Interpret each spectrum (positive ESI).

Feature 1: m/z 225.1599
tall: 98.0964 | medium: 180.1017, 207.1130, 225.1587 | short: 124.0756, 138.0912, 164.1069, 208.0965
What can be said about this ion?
Composition C12H21N2O2+; not identified further. Estimated probability 0.98. RT = 3.1 min.
Peaks:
  98.0964: C6H12N+
  124.0756: C7H10NO+
  138.0912: C8H12NO+ (loss of C4H9NO)
  164.1069: C10H14NO+ (loss of C2H7NO)
  180.1017: C10H14NO2+ (loss of C2H7N)
  225.1587: C12H21N2O2+ (precursor)

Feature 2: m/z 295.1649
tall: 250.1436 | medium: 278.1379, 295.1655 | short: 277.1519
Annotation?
Composition C15H23N2O4+; not identified further. Estimated probability 0.99. RT = 3.2 min.
Peaks:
  250.1436: C14H20NO3+ (loss of CH3NO)
  278.1379: C15H20NO4+ (loss of NH3)
  295.1655: C15H23N2O4+ (precursor)

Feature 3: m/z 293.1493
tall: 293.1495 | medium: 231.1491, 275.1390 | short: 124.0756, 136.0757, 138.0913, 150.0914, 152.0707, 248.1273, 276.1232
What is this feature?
C15H21N2O4+; most likely C15H20N2O4 as [M+H]+. No structure assigned. Estimated probability 0.71. RT = 3.2 min.
Chance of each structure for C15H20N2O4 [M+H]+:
  Epiderstatin, CC1CC(C)C(O)=NC1=CC(=O)CC1CC(=O)N=C(O)C1, p=11%
  Bripiodionen, CC(C)C1OC(=C2C(=O)C(CC(N)=O)N=C2O)C=CC1C, p=6%
  none of these, p=83%
Peaks:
  124.0756: C7H10NO+
  136.0757: C8H10NO+
  138.0913: C8H12NO+
  150.0914: C9H12NO+
  152.0707: C8H10NO2+
  231.1491: C14H19N2O+ (loss of CH2O3)
  248.1273: C14H18NO3+ (loss of CH3NO)
  275.1390: C15H19N2O3+ (loss of H2O)
  276.1232: C15H18NO4+ (loss of NH3)
  293.1495: C15H21N2O4+ (precursor)

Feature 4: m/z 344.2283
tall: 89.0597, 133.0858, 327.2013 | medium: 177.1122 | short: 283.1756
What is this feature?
C14H30O8, seen as [M+NH4]+; assigned to heptaethylene glycol, OCCOCCOCCOCCOCCOCCOCCO. Likely class: Organooxygen compounds. Estimated probability 0.96. RT = 3.3 min.
Chance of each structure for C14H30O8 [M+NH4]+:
  heptaethylene glycol, OCCOCCOCCOCCOCCOCCOCCO, p=96%
  none of these, p=4%
Peaks:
  89.0597: C4H9O2+
  133.0858: C6H13O3+
  177.1122: C8H17O4+
  283.1756: C12H27O7+ (loss of C2H7NO)
  327.2013: C14H31O8+ (loss of NH3)

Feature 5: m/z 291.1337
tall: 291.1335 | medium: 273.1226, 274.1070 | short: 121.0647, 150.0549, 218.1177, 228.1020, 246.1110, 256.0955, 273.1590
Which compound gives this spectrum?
Composition C15H19N2O4+; not identified further. Estimated probability 1.00. RT = 3.3 min.
Peaks:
  121.0647: C8H9O+
  150.0549: C8H8NO2+
  218.1177: C13H16NO2+ (loss of C2H3NO2)
  228.1020: C14H14NO2+ (loss of CH5NO2)
  273.1226: C15H17N2O3+ (loss of H2O)
  274.1070: C15H16NO4+ (loss of NH3)
  291.1335: C15H19N2O4+ (precursor)

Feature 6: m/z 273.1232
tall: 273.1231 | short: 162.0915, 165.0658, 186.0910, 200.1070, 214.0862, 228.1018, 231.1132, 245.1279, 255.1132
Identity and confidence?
Composition C15H17N2O3+; not identified further. Estimated probability 1.00. RT = 3.3 min.
Peaks:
  162.0915: C10H12NO+
  165.0658: C8H9N2O2+
  186.0910: C12H12NO+ (loss of C3H5NO2)
  200.1070: C13H14NO+ (loss of C2H3NO2)
  214.0862: C13H12NO2+ (loss of C2H5NO)
  228.1018: C14H14NO2+ (loss of CH3NO)
  231.1132: C13H15N2O2+ (loss of C2H2O)
  245.1279: C14H17N2O2+ (loss of CO)
  255.1132: C15H15N2O2+ (loss of H2O)
  273.1231: C15H17N2O3+ (precursor)

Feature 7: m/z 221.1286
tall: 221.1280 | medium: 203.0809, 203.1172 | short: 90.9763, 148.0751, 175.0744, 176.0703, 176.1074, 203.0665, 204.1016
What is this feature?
Composition C12H17N2O2+; not identified further. Estimated probability 0.99. RT = 3.3 min.
Peaks:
  148.0751: C9H10NO+ (loss of C3H7NO)
  175.0744: C11H11O2+ (loss of CH6N2)
  176.0703: C10H10NO2+ (loss of C2H7N)
  176.1074: C11H14NO+ (loss of CH3NO)
  203.1172: C12H15N2O+ (loss of H2O)
  204.1016: C12H14NO2+ (loss of NH3)
  221.1280: C12H17N2O2+ (precursor)

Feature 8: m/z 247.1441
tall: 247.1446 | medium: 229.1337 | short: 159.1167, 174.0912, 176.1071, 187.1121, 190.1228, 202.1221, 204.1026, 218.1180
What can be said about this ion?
Composition C14H19N2O2+; not identified further. Estimated probability 0.99. RT = 3.3 min.
Peaks:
  159.1167: C12H15+ (loss of C2H4N2O2)
  174.0912: C11H12NO+ (loss of C3H7NO)
  176.1071: C11H14NO+ (loss of C3H5NO)
  187.1121: C13H15O+ (loss of CH4N2O)
  190.1228: C12H16NO+ (loss of C2H3NO)
  202.1221: C13H16NO+ (loss of CH3NO)
  204.1026: C12H14NO2+ (loss of C2H5N)
  218.1180: C13H16NO2+ (loss of CH3N)
  229.1337: C14H17N2O+ (loss of H2O)
  247.1446: C14H19N2O2+ (precursor)

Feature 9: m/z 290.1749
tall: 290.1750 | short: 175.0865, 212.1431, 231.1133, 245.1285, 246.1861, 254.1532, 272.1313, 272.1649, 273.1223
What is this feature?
Composition C17H24NO3+; not identified further. Estimated probability 0.96. RT = 3.4 min.
Peaks:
  212.1431: C15H18N+ (loss of C2H6O3)
  246.1861: C16H24NO+ (loss of CO2)
  254.1532: C17H20NO+ (loss of 2 H2O)
  272.1649: C17H22NO2+ (loss of H2O)
  290.1750: C17H24NO3+ (precursor)

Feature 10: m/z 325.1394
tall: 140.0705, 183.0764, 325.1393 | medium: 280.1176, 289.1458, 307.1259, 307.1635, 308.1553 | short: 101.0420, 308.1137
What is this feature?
C15H21N2O6+; most likely C15H20N2O6 as [M+H]+. No structure assigned. Estimated probability 0.84. RT = 3.4 min.
Peaks:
  140.0705: C7H10NO2+
  183.0764: C8H11N2O3+
  280.1176: C14H18NO5+ (loss of CH3NO)
  308.1137: C15H18NO6+ (loss of NH3)
  325.1393: C15H21N2O6+ (precursor)

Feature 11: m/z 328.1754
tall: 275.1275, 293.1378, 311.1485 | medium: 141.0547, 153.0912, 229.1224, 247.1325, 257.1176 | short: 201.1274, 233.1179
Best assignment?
C16H26NO6+; most likely C16H22O6 as [M+NH4]+. No structure assigned. Estimated probability 1.00. RT = 3.4 min.
Peaks:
  141.0547: C7H9O3+
  153.0912: C9H13O2+
  201.1274: C14H17O+
  229.1224: C15H17O2+ (loss of CH9NO4)
  233.1179: C14H17O3+ (loss of C2H9NO3)
  247.1325: C15H19O3+ (loss of CH7NO3)
  257.1176: C16H17O3+ (loss of H9NO3)
  275.1275: C16H19O4+ (loss of 2 H2O + NH3)
  293.1378: C16H21O5+ (loss of H2O + NH3)
  311.1485: C16H23O6+ (loss of NH3)

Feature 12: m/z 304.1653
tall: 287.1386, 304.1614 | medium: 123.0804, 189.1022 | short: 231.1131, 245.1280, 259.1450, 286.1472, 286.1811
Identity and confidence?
Composition C16H22N3O3+; not identified further. Estimated probability 0.97. RT = 3.5 min.
Peaks:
  123.0804: C8H11O+
  189.1022: C11H13N2O+
  231.1131: C13H15N2O2+ (loss of C3H7NO)
  245.1280: C14H17N2O2+ (loss of C2H5NO)
  259.1450: C15H19N2O2+ (loss of CH3NO)
  287.1386: C16H19N2O3+ (loss of NH3)

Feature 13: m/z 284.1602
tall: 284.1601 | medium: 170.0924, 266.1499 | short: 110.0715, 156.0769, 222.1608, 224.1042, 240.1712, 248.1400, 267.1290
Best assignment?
Ion formula probably C13H22N3O4+. Estimated probability 0.85. RT = 3.5 min.
Peaks:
  110.0715: C5H8N3+
  156.0769: C6H10N3O2+
  170.0924: C7H12N3O2+
  222.1608: C12H20N3O+ (loss of CH2O3)
  224.1042: C12H16O4+•
  240.1712: C12H22N3O2+ (loss of CO2)
  248.1400: C13H18N3O2+ (loss of 2 H2O)
  266.1499: C13H20N3O3+ (loss of H2O)
  284.1601: C13H22N3O4+ (precursor)

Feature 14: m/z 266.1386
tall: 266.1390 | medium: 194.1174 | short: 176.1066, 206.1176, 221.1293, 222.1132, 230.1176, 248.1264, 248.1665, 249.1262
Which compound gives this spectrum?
Composition C14H20NO4+; not identified further. Estimated probability 0.99. RT = 3.5 min.
Peaks:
  176.1066: C11H14NO+ (loss of C3H6O3)
  194.1174: C11H16NO2+ (loss of C3H4O2)
  206.1176: C12H16NO2+ (loss of C2H4O2)
  222.1132: C12H16NO3+ (loss of C2H4O)
  230.1176: C14H16NO2+ (loss of 2 H2O)
  266.1390: C14H20NO4+ (precursor)

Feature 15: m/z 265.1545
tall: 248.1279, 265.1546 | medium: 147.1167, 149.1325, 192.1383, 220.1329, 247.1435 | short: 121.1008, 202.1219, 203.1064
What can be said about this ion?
Composition C14H21N2O3+; not identified further. Estimated probability 0.99. RT = 3.6 min.
Peaks:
  121.1008: C9H13+
  147.1167: C11H15+
  149.1325: C11H17+
  192.1383: C12H18NO+ (loss of C2H3NO2)
  202.1219: C13H16NO+ (loss of CH5NO2)
  203.1064: C13H15O2+ (loss of CH6N2O)
  220.1329: C13H18NO2+ (loss of CH3NO)
  247.1435: C14H19N2O2+ (loss of H2O)
  248.1279: C14H18NO3+ (loss of NH3)
  265.1546: C14H21N2O3+ (precursor)

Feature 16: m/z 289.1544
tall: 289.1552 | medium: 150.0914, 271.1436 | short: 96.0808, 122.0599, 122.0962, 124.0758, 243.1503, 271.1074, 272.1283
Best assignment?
Composition C16H21N2O3+; not identified further. Estimated probability 1.00. RT = 3.6 min.
Peaks:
  96.0808: C6H10N+
  122.0599: C7H8NO+
  122.0962: C8H12N+
  124.0758: C7H10NO+
  150.0914: C9H12NO+
  271.1436: C16H19N2O2+ (loss of H2O)
  272.1283: C16H18NO3+ (loss of NH3)
  289.1552: C16H21N2O3+ (precursor)

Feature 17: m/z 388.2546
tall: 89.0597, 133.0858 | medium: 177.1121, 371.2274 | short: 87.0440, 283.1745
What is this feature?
C16H34O9, seen as [M+NH4]+; assigned to Octaethylene glycol, OCCOCCOCCOCCOCCOCCOCCOCCO. Likely class: Organooxygen compounds. Estimated probability 0.91. RT = 3.6 min.
Chance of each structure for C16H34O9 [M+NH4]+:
  Octaethylene glycol, OCCOCCOCCOCCOCCOCCOCCOCCO, p=91%
  none of these, p=9%
Peaks:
  87.0440: C4H7O2+
  89.0597: C4H9O2+
  133.0858: C6H13O3+
  177.1121: C8H17O4+
  283.1745: C12H27O7+
  371.2274: C16H35O9+ (loss of NH3)

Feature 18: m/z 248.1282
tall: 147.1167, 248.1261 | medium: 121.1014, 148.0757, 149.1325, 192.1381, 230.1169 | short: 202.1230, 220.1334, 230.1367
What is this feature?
Composition C14H18NO3+; not identified further. Estimated probability 1.00. RT = 3.6 min.
Peaks:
  121.1014: C9H13+
  147.1167: C11H15+
  148.0757: C9H10NO+
  149.1325: C11H17+ (loss of C3HNO3)
  192.1381: C12H18NO+ (loss of C2O2)
  202.1230: C13H16NO+ (loss of CH2O2)
  220.1334: C13H18NO2+ (loss of CO)
  230.1169: C14H16NO2+ (loss of H2O)
  248.1261: C14H18NO3+ (precursor)

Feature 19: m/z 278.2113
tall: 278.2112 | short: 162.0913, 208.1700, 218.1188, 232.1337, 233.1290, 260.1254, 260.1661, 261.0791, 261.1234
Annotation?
Unassigned. RT = 3.6 min

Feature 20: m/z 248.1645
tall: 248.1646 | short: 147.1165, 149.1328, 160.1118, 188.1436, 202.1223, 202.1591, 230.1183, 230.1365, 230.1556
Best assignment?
Composition C15H22NO2+; not identified further. Estimated probability 0.94. RT = 3.6 min.
Peaks:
  147.1165: C11H15+
  149.1328: C11H17+ (loss of C4H5NO2)
  160.1118: C11H14N+ (loss of C4H8O2)
  188.1436: C13H18N+ (loss of C2H4O2)
  202.1223: C13H16NO+ (loss of C2H6O)
  202.1591: C14H20N+ (loss of CH2O2)
  248.1646: C15H22NO2+ (precursor)

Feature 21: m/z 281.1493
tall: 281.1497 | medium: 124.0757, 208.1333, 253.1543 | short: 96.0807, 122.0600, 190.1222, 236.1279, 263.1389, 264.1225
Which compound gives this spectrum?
Composition C14H21N2O4+; not identified further. Estimated probability 0.91. RT = 3.7 min.
Peaks:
  96.0807: C6H10N+
  122.0600: C7H8NO+
  124.0757: C7H10NO+
  190.1222: C12H16NO+ (loss of C2H5NO3)
  208.1333: C12H18NO2+ (loss of C2H3NO2)
  236.1279: C13H18NO3+ (loss of CH3NO)
  253.1543: C13H21N2O3+ (loss of CO)
  263.1389: C14H19N2O3+ (loss of H2O)
  264.1225: C14H18NO4+ (loss of NH3)
  281.1497: C14H21N2O4+ (precursor)

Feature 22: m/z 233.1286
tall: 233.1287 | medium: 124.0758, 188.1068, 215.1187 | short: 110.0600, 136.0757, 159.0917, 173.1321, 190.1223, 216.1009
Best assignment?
Composition C13H17N2O2+; not identified further. Estimated probability 1.00. RT = 3.7 min.
Peaks:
  110.0600: C6H8NO+
  124.0758: C7H10NO+
  136.0757: C8H10NO+ (loss of C5H7NO)
  159.0917: C10H11N2+ (loss of C3H6O2)
  188.1068: C12H14NO+ (loss of CH3NO)
  190.1223: C12H16NO+ (loss of HNCO)
  215.1187: C13H15N2O+ (loss of H2O)
  233.1287: C13H17N2O2+ (precursor)

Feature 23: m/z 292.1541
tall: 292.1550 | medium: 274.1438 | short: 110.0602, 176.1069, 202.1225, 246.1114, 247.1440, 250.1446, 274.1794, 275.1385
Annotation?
Composition C16H22NO4+; not identified further. Estimated probability 0.98. RT = 3.7 min.
Peaks:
  110.0602: C6H8NO+
  176.1069: C11H14NO+
  202.1225: C13H16NO+ (loss of C3H6O3)
  250.1446: C14H20NO3+ (loss of C2H2O)
  274.1438: C16H20NO3+ (loss of H2O)
  292.1550: C16H22NO4+ (precursor)

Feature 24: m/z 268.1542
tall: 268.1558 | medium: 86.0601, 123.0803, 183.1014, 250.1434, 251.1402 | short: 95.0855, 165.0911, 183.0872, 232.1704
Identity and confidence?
Composition C14H22NO4+; not identified further. Estimated probability 0.98. RT = 3.7 min.
Peaks:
  86.0601: C4H8NO+
  95.0855: C7H11+
  123.0803: C8H11O+
  165.0911: C10H13O2+
  183.1014: C10H15O3+ (loss of C4H7NO)
  250.1434: C14H20NO3+ (loss of H2O)
  268.1558: C14H22NO4+ (precursor)

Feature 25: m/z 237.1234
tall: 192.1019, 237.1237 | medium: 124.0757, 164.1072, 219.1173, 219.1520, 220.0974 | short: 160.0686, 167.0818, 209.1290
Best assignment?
Composition C12H17N2O3+; not identified further. Estimated probability 1.00. RT = 3.8 min.
Peaks:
  124.0757: C7H10NO+
  164.1072: C10H14NO+ (loss of C2H3NO2)
  167.0818: C8H11N2O2+ (loss of C4H6O)
  192.1019: C11H14NO2+ (loss of CH3NO)
  209.1290: C11H17N2O2+ (loss of CO)
  220.0974: C12H14NO3+ (loss of NH3)
  237.1237: C12H17N2O3+ (precursor)

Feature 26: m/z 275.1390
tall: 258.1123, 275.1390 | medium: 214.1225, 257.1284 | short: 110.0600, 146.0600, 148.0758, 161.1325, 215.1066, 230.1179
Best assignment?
Composition C15H19N2O3+; not identified further. Estimated probability 0.99. RT = 3.8 min.
Peaks:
  110.0600: C6H8NO+
  146.0600: C9H8NO+
  148.0758: C9H10NO+
  161.1325: C12H17+
  214.1225: C14H16NO+ (loss of CH3NO2)
  215.1066: C14H15O2+ (loss of CH4N2O)
  230.1179: C14H16NO2+ (loss of CH3NO)
  257.1284: C15H17N2O2+ (loss of H2O)
  258.1123: C15H16NO3+ (loss of NH3)
  275.1390: C15H19N2O3+ (precursor)

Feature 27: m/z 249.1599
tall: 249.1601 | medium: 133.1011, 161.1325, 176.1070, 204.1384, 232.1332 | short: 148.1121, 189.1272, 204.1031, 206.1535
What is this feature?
Composition C14H21N2O2+; not identified further. Estimated probability 1.00. RT = 3.9 min.
Peaks:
  133.1011: C10H13+
  148.1121: C10H14N+
  161.1325: C12H17+ (loss of C2H4N2O2)
  176.1070: C11H14NO+ (loss of C3H7NO)
  189.1272: C13H17O+ (loss of CH4N2O)
  204.1384: C13H18NO+ (loss of CH3NO)
  206.1535: C13H20NO+ (loss of HNCO)
  232.1332: C14H18NO2+ (loss of NH3)
  249.1601: C14H21N2O2+ (precursor)

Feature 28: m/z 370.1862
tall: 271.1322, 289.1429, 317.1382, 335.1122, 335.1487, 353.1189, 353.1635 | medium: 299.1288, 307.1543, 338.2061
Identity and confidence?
C18H28NO7+; most likely C18H24O7 as [M+NH4]+. No structure assigned. Estimated probability 0.97. RT = 3.9 min.
Peaks:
  271.1322: C17H19O3+ (loss of CH9NO4)
  289.1429: C17H21O4+ (loss of CH7NO3)
  299.1288: C18H19O4+ (loss of H9NO3)
  307.1543: C17H23O5+ (loss of CH5NO2)
  317.1382: C18H21O5+ (loss of 2 H2O + NH3)
  335.1487: C18H23O6+ (loss of H2O + NH3)

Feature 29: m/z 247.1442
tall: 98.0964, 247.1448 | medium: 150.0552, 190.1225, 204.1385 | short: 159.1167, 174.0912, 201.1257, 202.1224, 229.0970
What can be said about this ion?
Composition C14H19N2O2+; not identified further. Estimated probability 0.99. RT = 3.9 min.
Peaks:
  98.0964: C6H12N+
  150.0552: C8H8NO2+ (loss of C6H11N)
  159.1167: C12H15+ (loss of C2H4N2O2)
  174.0912: C11H12NO+ (loss of C3H7NO)
  190.1225: C12H16NO+ (loss of C2H3NO)
  202.1224: C13H16NO+ (loss of CH3NO)
  204.1385: C13H18NO+ (loss of HNCO)
  247.1448: C14H19N2O2+ (precursor)

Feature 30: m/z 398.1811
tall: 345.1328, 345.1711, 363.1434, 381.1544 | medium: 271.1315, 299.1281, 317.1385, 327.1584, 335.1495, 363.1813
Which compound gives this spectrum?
C19H28NO8+; most likely C19H24O8 as [M+NH4]+. No structure assigned. Estimated probability 0.96. RT = 4.0 min.
Peaks:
  299.1281: C18H19O4+ (loss of CH9NO4)
  317.1385: C18H21O5+ (loss of CH7NO3)
  335.1495: C18H23O6+ (loss of CH5NO2)
  345.1328: C19H21O6+ (loss of 2 H2O + NH3)
  363.1434: C19H23O7+ (loss of H2O + NH3)
  381.1544: C19H25O8+ (loss of NH3)

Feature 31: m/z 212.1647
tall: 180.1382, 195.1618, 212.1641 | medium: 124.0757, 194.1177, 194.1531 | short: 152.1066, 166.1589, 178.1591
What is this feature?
Composition C12H22NO2+; not identified further. Estimated probability 1.00. RT = 4.0 min.
Peaks:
  124.0757: C7H10NO+ (loss of C5H12O)
  152.1066: C9H14NO+ (loss of C3H8O)
  166.1589: C11H20N+ (loss of CH2O2)
  180.1382: C11H18NO+ (loss of CH4O)
  194.1531: C12H20NO+ (loss of H2O)
  212.1641: C12H22NO2+ (precursor)

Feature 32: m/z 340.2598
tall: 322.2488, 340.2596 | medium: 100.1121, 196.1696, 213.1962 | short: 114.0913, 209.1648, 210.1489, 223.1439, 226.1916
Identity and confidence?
C18H34N3O3+; most likely C18H33N3O3 as [M+H]+. No structure assigned. Likely class: Lactams. Estimated probability 0.92. RT = 4.0 min.
Chance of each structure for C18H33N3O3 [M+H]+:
  O=C1CCCCCNC(=O)CCCCC(=O)NCCCCCCN1 (in silico), p=17%
  O=C1CCCCCNC(=O)CCCCCNC(=O)CCCCCN1, p=12%
  none of these, p=71%
Peaks:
  100.1121: C6H14N+
  114.0913: C6H12NO+
  196.1696: C12H22NO+
  209.1648: C12H21N2O+
  210.1489: C12H20NO2+
  213.1962: C12H25N2O+
  223.1439: C12H19N2O2+
  226.1916: C12H24N3O+
  322.2488: C18H32N3O2+ (loss of H2O)
  340.2596: C18H34N3O3+ (precursor)

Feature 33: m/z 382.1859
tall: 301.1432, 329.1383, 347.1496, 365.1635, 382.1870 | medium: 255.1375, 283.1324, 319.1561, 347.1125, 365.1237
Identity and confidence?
C19H28NO7+; most likely C19H24O7 as [M+NH4]+. No structure assigned. Estimated probability 0.94. RT = 4.0 min.
Peaks:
  255.1375: C17H19O2+
  283.1324: C18H19O3+ (loss of CH9NO4)
  301.1432: C18H21O4+ (loss of CH7NO3)
  329.1383: C19H21O5+ (loss of 2 H2O + NH3)
  347.1496: C19H23O6+ (loss of H2O + NH3)
  382.1870: C19H28NO7+ (precursor)

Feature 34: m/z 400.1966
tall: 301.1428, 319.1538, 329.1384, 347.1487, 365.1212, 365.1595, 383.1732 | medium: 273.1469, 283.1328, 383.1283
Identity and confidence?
C19H30NO8+; most likely C19H26O8 as [M+NH4]+. No structure assigned. Estimated probability 0.94. RT = 4.1 min.
Peaks:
  283.1328: C18H19O3+
  301.1428: C18H21O4+ (loss of CH9NO4)
  319.1538: C18H23O5+ (loss of CH7NO3)
  329.1384: C19H21O5+ (loss of H9NO3)
  347.1487: C19H23O6+ (loss of 2 H2O + NH3)
  365.1595: C19H25O7+ (loss of H2O + NH3)

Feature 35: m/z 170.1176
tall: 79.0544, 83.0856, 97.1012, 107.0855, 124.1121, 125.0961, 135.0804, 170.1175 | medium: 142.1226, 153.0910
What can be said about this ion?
Composition C9H16NO2+; not identified further. Estimated probability 1.00. RT = 4.1 min.
Peaks:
  79.0544: C6H7+ (loss of C3H9NO2)
  83.0856: C6H11+ (loss of C3H5NO2)
  97.1012: C7H13+ (loss of C2H3NO2)
  107.0855: C8H11+ (loss of CH5NO2)
  124.1121: C8H14N+ (loss of CH2O2)
  125.0961: C8H13O+ (loss of CH3NO)
  135.0804: C9H11O+ (loss of H2O + NH3)
  142.1226: C8H16NO+ (loss of CO)
  153.0910: C9H13O2+ (loss of NH3)
  170.1175: C9H16NO2+ (precursor)

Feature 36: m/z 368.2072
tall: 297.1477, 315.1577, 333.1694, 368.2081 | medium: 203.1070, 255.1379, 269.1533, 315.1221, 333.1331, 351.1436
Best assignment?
C19H30NO6+; most likely C19H26O6 as [M+NH4]+. No structure assigned. Estimated probability 0.99. RT = 4.1 min.
Peaks:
  203.1070: C13H15O2+
  255.1379: C17H19O2+
  269.1533: C18H21O2+ (loss of CH9NO4)
  297.1477: C19H21O3+ (loss of H9NO3)
  333.1694: C19H25O5+ (loss of H2O + NH3)
  368.2081: C19H30NO6+ (precursor)

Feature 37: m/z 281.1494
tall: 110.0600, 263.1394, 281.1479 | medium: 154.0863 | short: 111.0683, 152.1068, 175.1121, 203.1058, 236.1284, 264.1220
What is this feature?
No confident match or formula. RT = 4.1 min

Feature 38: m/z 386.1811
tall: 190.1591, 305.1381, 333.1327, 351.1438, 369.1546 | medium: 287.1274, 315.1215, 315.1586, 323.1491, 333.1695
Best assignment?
Composition C18H28NO8+; not identified further. Estimated probability 1.00. RT = 4.2 min.
Peaks:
  190.1591: C13H20N+
  287.1274: C17H19O4+ (loss of CH9NO4)
  305.1381: C17H21O5+ (loss of CH7NO3)
  315.1215: C18H19O5+ (loss of H9NO3)
  323.1491: C17H23O6+ (loss of CH5NO2)
  333.1327: C18H21O6+ (loss of 2 H2O + NH3)
  351.1438: C18H23O7+ (loss of H2O + NH3)
  369.1546: C18H25O8+ (loss of NH3)

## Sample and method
Source given for the study: environmental samples
Instrument: Q Exactive
Preparation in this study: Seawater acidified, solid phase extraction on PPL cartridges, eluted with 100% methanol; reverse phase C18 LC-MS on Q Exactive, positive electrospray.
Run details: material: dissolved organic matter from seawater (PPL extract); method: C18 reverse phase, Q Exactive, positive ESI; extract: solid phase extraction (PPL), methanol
Project: Lab ETNP 2017 and 2018
Keywords: DOM, marine metabolomes
